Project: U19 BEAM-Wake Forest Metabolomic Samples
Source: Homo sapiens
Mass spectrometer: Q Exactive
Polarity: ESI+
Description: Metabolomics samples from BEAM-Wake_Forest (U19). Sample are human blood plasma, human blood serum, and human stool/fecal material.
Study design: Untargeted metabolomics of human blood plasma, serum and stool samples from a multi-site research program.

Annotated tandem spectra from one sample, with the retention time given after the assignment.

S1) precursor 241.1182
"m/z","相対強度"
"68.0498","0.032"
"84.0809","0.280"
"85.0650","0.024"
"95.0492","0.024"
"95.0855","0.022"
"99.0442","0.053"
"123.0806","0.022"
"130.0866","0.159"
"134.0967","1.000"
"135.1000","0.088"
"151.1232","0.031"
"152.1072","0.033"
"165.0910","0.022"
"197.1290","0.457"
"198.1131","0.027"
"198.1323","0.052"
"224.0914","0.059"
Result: C11H17N2O4+; most likely C11H16N2O4 as [M+H]+. No structure assigned. Class: Carboxylic acids and derivatives. Observed at 1.8 min.
Structure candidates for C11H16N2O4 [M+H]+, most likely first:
NC(CCCCn1cccc1C(=O)O)C(=O)O (in silico) (12%)
not listed (88%)
Peak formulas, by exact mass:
84.0809 = C5H10N+ (loss of C6H7NO4)
99.0442 = C5H7O2+ (loss of C6H10N2O2)
130.0866 = C6H12NO2+ (loss of C5H5NO2)
134.0967 = C9H12N+ (loss of C2H5NO4)
197.1290 = C10H17N2O2+ (loss of CO2)
224.0914 = C11H14NO4+ (loss of NH3)

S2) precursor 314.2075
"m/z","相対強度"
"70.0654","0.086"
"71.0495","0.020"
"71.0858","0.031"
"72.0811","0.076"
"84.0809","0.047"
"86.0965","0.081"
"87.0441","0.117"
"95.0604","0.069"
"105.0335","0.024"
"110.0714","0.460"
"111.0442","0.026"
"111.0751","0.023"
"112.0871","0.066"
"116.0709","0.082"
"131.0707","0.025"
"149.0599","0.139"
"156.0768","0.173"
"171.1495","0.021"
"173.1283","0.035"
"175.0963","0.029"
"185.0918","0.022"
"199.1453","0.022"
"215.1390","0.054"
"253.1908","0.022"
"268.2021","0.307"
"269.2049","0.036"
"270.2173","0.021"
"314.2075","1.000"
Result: Composition C15H28N3O4+; not identified further. Class: Carboxylic acids and derivatives. Observed at 1.1 min.
Peak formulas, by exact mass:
70.0654 = C4H8N+
71.0495 = C4H7O+
71.0858 = C5H11+
72.0811 = C4H10N+
84.0809 = C5H10N+
86.0965 = C5H12N+
87.0441 = C4H7O2+
95.0604 = C5H7N2+
105.0335 = C7H5O+
110.0714 = C5H8N3+
111.0442 = C6H7O2+
112.0871 = C5H10N3+
116.0709 = C5H10NO2+ (loss of C10H18N2O2)
131.0707 = C6H11O3+ (loss of C9H17N3O)
149.0599 = C9H9O2+ (loss of C6H19N3O2)
156.0768 = C6H10N3O2+ (loss of C9H18O2)
171.1495 = C9H19N2O+ (loss of C6H9NO3)
173.1283 = C8H17N2O2+ (loss of C7H11NO2)
175.0963 = C8H15O4+ (loss of C7H13N3)
185.0918 = C8H13N2O3+ (loss of C7H15NO)
199.1453 = C10H19N2O2+ (loss of C5H9NO2)
215.1390 = C10H19N2O3+ (loss of C5H9NO)
253.1908 = C14H25N2O2+ (loss of CH3NO2)
268.2021 = C14H26N3O2+ (loss of CH2O2)
270.2173 = C14H28N3O2+ (loss of CO2)
314.2075 = C15H28N3O4+ precursor

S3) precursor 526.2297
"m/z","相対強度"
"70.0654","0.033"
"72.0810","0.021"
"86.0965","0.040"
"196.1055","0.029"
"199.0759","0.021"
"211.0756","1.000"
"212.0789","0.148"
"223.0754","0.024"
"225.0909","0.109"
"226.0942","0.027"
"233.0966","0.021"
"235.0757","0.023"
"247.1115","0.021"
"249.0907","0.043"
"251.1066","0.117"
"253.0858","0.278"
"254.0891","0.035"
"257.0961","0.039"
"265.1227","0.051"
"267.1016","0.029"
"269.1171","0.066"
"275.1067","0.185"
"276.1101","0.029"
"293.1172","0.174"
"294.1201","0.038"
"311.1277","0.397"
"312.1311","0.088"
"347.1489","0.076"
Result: C25H36NO11+; most likely C25H32O11 as [M+NH4]+. No structure assigned. Class: Diarylheptanoids. Observed at 2.3 min.
Peak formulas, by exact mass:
211.0756 = C14H11O2+
225.0909 = C15H13O2+
249.0907 = C17H13O2+
251.1066 = C17H15O2+
253.0858 = C16H13O3+
265.1227 = C18H17O2+
269.1171 = C17H17O3+
275.1067 = C19H15O2+
347.1489 = C19H23O6+ (loss of C6H13NO5)

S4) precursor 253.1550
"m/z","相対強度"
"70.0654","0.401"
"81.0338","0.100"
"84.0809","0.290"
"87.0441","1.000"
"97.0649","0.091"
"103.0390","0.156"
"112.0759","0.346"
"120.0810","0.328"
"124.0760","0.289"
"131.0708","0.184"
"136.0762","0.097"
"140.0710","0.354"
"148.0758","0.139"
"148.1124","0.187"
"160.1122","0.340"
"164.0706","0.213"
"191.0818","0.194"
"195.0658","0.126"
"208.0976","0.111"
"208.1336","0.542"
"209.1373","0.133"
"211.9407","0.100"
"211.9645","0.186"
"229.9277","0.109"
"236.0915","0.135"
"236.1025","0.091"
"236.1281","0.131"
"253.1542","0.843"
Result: Ion formula probably C13H21N2O3+. Observed at 1.3 min.
Peak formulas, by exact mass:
70.0654 = C4H8N+ (loss of C9H13NO3)
81.0338 = C5H5O+ (loss of C8H16N2O2)
84.0809 = C5H10N+ (loss of C8H11NO3)
87.0441 = C4H7O2+ (loss of C9H14N2O)
97.0649 = C6H9O+ (loss of C7H12N2O2)
103.0390 = C4H7O3+ (loss of C9H14N2)
112.0759 = C6H10NO+ (loss of C7H11NO2)
120.0810 = C8H10N+ (loss of C5H11NO3)
124.0760 = C7H10NO+ (loss of C6H11NO2)
131.0708 = C6H11O3+ (loss of C7H10N2)
136.0762 = C8H10NO+ (loss of C5H11NO2)
140.0710 = C7H10NO2+ (loss of C6H11NO)
148.0758 = C9H10NO+ (loss of C4H11NO2)
148.1124 = C10H14N+ (loss of C3H7NO3)
160.1122 = C11H14N+ (loss of C2H7NO3)
164.0706 = C9H10NO2+ (loss of C4H11NO)
191.0818 = C10H11N2O2+ (loss of C3H10O)
208.0976 = C11H14NO3+ (loss of C2H7N)
208.1336 = C12H18NO2+ (loss of CH3NO)
236.1281 = C13H18NO3+ (loss of NH3)
253.1542 = C13H21N2O3+ precursor

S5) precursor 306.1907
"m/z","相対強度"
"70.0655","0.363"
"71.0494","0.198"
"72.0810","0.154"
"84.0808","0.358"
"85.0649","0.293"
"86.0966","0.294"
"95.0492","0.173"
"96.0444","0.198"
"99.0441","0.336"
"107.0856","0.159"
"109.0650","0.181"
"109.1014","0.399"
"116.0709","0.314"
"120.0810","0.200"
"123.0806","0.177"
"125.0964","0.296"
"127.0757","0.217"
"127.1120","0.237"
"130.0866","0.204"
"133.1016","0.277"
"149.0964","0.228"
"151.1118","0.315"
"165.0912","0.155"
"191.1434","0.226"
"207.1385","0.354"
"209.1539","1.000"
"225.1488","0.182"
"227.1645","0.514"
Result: Ion formula probably C14H28NO6+. Observed at 1.9 min.
Peak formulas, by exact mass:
70.0655 = C4H8N+
71.0494 = C4H7O+
72.0810 = C4H10N+
84.0808 = C5H10N+
85.0649 = C5H9O+
86.0966 = C5H12N+
95.0492 = C6H7O+
96.0444 = C5H6NO+
99.0441 = C5H7O2+
107.0856 = C8H11+ (loss of C6H17NO6)
109.0650 = C7H9O+ (loss of C7H19NO5)
109.1014 = C8H13+ (loss of C6H15NO6)
116.0709 = C5H10NO2+ (loss of C9H18O4)
120.0810 = C8H10N+ (loss of C6H18O6)
123.0806 = C8H11O+ (loss of C6H17NO5)
125.0964 = C8H13O+ (loss of C6H15NO5)
127.0757 = C7H11O2+ (loss of C7H17NO4)
127.1120 = C8H15O+ (loss of C6H13NO5)
130.0866 = C6H12NO2+ (loss of C8H16O4)
133.1016 = C10H13+ (loss of C4H15NO6)
149.0964 = C10H13O+ (loss of C4H15NO5)
151.1118 = C10H15O+ (loss of C4H13NO5)
165.0912 = C10H13O2+ (loss of C4H15NO4)
191.1434 = C13H19O+ (loss of CH9NO5)
207.1385 = C13H19O2+ (loss of CH9NO4)
209.1539 = C13H21O2+ (loss of CH7NO4)
225.1488 = C13H21O3+ (loss of CH7NO3)
227.1645 = C13H23O3+ (loss of CH5NO3)

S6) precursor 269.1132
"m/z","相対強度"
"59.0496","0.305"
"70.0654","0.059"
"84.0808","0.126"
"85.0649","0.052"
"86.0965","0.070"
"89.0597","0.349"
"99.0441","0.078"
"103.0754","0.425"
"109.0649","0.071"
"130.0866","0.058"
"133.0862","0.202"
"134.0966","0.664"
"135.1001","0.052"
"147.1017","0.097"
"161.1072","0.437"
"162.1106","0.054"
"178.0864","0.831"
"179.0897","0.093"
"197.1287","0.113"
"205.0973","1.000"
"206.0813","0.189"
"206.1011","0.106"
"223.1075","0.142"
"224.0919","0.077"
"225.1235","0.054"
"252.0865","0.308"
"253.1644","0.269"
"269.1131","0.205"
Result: Composition C12H17N2O5+; not identified further. Observed at 2.1 min.
Peak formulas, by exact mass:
59.0496 = C3H7O+
70.0654 = C4H8N+ (loss of C8H9NO5)
84.0808 = C5H10N+ (loss of C7H7NO5)
85.0649 = C5H9O+ (loss of C7H8N2O4)
86.0965 = C5H12N+ (loss of C7H5NO5)
89.0597 = C4H9O2+ (loss of C8H8N2O3)
99.0441 = C5H7O2+ (loss of C7H10N2O3)
103.0754 = C5H11O2+ (loss of C7H6N2O3)
109.0649 = C7H9O+ (loss of C5H8N2O4)
130.0866 = C6H12NO2+ (loss of C6H5NO3)
133.0862 = C6H13O3+ (loss of C6H4N2O2)
134.0966 = C9H12N+ (loss of C3H5NO5)
161.1072 = C10H13N2+ (loss of C2H4O5)
178.0864 = C10H12NO2+ (loss of C2H5NO3)
197.1287 = C10H17N2O2+ (loss of C2O3)
205.0973 = C11H13N2O2+ (loss of CH2O2 + H2O)
206.0813 = C11H12NO3+ (loss of CH5NO2)
223.1075 = C11H15N2O3+ (loss of CH2O2)
224.0919 = C11H14NO4+ (loss of CH3NO)
225.1235 = C11H17N2O3+ (loss of CO2)
252.0865 = C12H14NO5+ (loss of NH3)
269.1131 = C12H17N2O5+ precursor

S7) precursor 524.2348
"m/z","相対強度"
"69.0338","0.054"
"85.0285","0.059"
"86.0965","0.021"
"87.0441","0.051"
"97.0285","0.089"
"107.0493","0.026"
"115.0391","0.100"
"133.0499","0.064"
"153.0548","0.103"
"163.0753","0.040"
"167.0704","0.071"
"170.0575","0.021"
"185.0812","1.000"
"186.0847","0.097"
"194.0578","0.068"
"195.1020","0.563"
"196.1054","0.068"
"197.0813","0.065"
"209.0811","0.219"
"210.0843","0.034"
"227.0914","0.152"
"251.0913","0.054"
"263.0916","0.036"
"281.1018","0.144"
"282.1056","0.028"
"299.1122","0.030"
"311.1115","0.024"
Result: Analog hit: Kelampayoside A | COc1cc(OC2OC(COC3OCC(O)(CO)C3O)C(O)C(O)C2O)cc(OC)c1OC | [M+NH4]+ | delta +28.0313 | +C2H4. That gives C22H34O13 ([M+NH4]+). The formula is firmer than the structure. Observed at 2.2 min.
Peak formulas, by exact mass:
69.0338 = C4H5O+
85.0285 = C4H5O2+
86.0965 = C5H12N+
87.0441 = C4H7O2+
97.0285 = C5H5O2+
115.0391 = C5H7O3+
133.0499 = C5H9O4+
153.0548 = C8H9O3+
167.0704 = C9H11O3+
185.0812 = C9H13O4+
195.1020 = C11H15O3+
197.0813 = C10H13O4+
209.0811 = C11H13O4+
227.0914 = C11H15O5+
251.0913 = C13H15O5+
263.0916 = C14H15O5+
281.1018 = C14H17O6+
299.1122 = C14H19O7+

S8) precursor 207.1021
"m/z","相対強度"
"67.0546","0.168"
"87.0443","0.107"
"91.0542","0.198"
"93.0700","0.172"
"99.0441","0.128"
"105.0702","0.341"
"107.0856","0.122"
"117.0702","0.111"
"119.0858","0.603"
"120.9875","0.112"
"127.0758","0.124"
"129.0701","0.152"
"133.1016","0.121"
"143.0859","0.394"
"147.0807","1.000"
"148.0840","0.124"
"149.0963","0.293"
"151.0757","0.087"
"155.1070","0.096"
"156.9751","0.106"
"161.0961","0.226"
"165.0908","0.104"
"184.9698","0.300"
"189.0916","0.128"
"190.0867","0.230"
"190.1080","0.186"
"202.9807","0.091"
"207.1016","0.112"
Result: Composition C12H15O3+; not identified further. Observed at 1.5 min.
Structure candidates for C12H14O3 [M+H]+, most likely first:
CC(=O)C=CC=CC=CC1CCC(=O)O1 (in silico) (11%)
1,3a,4,6,7,8a,9,9a-octahydroazuleno[6,7-b]furan-2,8-dione, O=C1CC2CC3C(=O)CCC3=CCC2O1 (6%)
not listed (83%)
Peak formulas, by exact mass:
67.0546 = C5H7+ (loss of C7H8O3)
87.0443 = C4H7O2+ (loss of C8H8O)
91.0542 = C7H7+ (loss of C5H8O3)
93.0700 = C7H9+ (loss of C5H6O3)
99.0441 = C5H7O2+ (loss of C7H8O)
105.0702 = C8H9+ (loss of C4H6O3)
107.0856 = C8H11+ (loss of C4H4O3)
117.0702 = C9H9+ (loss of C3H6O3)
119.0858 = C9H11+ (loss of C3H4O3)
127.0758 = C7H11O2+ (loss of C5H4O)
129.0701 = C10H9+ (loss of C2H6O3)
133.1016 = C10H13+ (loss of C2H2O3)
143.0859 = C11H11+ (loss of CH2O2 + H2O)
147.0807 = C10H11O+ (loss of C2H4O2)
149.0963 = C10H13O+ (loss of C2H2O2)
151.0757 = C9H11O2+ (loss of C3H4O)
161.0961 = C11H13O+ (loss of CH2O2)
165.0908 = C10H13O2+ (loss of C2H2O)
189.0916 = C12H13O2+ (loss of H2O)
207.1016 = C12H15O3+ precursor

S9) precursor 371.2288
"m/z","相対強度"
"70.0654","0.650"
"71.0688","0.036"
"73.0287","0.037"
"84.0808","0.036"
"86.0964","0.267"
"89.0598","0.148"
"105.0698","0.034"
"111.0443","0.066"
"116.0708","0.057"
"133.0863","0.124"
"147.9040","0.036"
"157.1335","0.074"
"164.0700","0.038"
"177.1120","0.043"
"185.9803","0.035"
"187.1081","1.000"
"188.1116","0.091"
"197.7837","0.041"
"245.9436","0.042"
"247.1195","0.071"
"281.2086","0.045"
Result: C17H31N4O5+; most likely C17H30N4O5 as [M+H]+. No structure assigned. Class: Polypeptides. Observed at 1.5 min.
Peak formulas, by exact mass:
70.0654 = C4H8N+
86.0964 = C5H12N+
111.0443 = C6H7O2+
116.0708 = C5H10NO2+
157.1335 = C8H17N2O+
187.1081 = C8H15N2O3+ (loss of C9H16N2O2)

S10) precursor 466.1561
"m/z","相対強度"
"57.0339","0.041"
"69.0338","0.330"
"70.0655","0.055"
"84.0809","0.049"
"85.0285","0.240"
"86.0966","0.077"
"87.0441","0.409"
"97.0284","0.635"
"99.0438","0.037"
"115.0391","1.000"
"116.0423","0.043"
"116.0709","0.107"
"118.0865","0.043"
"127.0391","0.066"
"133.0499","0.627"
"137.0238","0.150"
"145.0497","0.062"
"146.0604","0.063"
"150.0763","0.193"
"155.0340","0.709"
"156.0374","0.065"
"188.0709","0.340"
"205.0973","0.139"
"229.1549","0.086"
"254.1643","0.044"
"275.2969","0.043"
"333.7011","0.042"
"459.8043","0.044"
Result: Composition C18H28NO13+; not identified further. Observed at 1.1 min.
Peak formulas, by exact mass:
57.0339 = C3H5O+
69.0338 = C4H5O+
85.0285 = C4H5O2+
87.0441 = C4H7O2+
97.0284 = C5H5O2+
115.0391 = C5H7O3+
127.0391 = C6H7O3+
133.0499 = C5H9O4+
137.0238 = C7H5O3+
145.0497 = C6H9O4+
150.0763 = C5H12NO4+
155.0340 = C7H7O4+
188.0709 = C11H10NO2+

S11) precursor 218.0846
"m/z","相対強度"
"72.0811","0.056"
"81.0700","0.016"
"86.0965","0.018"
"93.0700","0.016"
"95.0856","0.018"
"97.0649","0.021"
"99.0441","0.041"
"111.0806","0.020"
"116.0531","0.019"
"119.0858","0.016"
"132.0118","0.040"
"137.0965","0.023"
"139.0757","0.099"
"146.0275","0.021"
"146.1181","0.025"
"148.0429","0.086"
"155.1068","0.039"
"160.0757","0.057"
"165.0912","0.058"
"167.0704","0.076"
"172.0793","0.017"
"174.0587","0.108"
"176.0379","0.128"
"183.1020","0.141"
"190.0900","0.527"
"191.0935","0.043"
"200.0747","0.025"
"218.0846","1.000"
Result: Level 4: C9H15NO3S | [M+H]+. Observed at 2.1 min.
Peak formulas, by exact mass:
72.0811 = C4H10N+ (loss of C5H6O3S)
97.0649 = C6H9O+ (loss of C3H7NO2S)
99.0441 = C5H7O2+ (loss of C4H9NOS)
132.0118 = C4H6NO2S+ (loss of C5H10O)
137.0965 = C9H13O+ (loss of H3NO2S)
139.0757 = C8H11O2+ (loss of CH5NOS)
146.0275 = C5H8NO2S+ (loss of C4H8O)
146.1181 = C7H16NO2+ (loss of C2OS)
148.0429 = C5H10NO2S+ (loss of C4H6O)
155.1068 = C9H15O2+ (loss of HNOS)
167.0704 = C9H11O3+ (loss of H5NS)
174.0587 = C7H12NO2S+ (loss of C2H4O)
176.0379 = C6H10NO3S+ (loss of C3H6)
190.0900 = C8H16NO2S+ (loss of CO)
200.0747 = C9H14NO2S+ (loss of H2O)
218.0846 = C9H16NO3S+ precursor

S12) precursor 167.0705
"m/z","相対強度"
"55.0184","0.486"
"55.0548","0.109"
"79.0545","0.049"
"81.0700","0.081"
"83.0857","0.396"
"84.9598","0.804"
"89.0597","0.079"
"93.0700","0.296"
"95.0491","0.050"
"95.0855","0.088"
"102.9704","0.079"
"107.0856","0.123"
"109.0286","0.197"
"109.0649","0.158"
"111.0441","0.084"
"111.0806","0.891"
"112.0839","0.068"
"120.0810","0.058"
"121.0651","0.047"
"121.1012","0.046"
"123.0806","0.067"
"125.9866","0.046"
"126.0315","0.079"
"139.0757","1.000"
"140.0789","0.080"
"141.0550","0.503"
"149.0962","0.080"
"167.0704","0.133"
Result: Composition C9H11O3+; not identified further. Observed at 2.1 min.
Peak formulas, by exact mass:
55.0184 = C3H3O+ (loss of C6H8O2)
55.0548 = C4H7+ (loss of C5H4O3)
79.0545 = C6H7+ (loss of C3H4O3)
81.0700 = C6H9+ (loss of C3H2O3)
83.0857 = C6H11+ (loss of C3O3)
93.0700 = C7H9+ (loss of C2H2O3)
95.0491 = C6H7O+ (loss of C3H4O2)
95.0855 = C7H11+ (loss of C2O3)
109.0286 = C6H5O2+ (loss of C3H6O)
109.0649 = C7H9O+ (loss of C2H2O2)
111.0441 = C6H7O2+ (loss of C3H4O)
111.0806 = C7H11O+ (loss of C2O2)
121.0651 = C8H9O+ (loss of CH2O2)
123.0806 = C8H11O+ (loss of CO2)
139.0757 = C8H11O2+ (loss of CO)
141.0550 = C7H9O3+ (loss of C2H2)
167.0704 = C9H11O3+ precursor
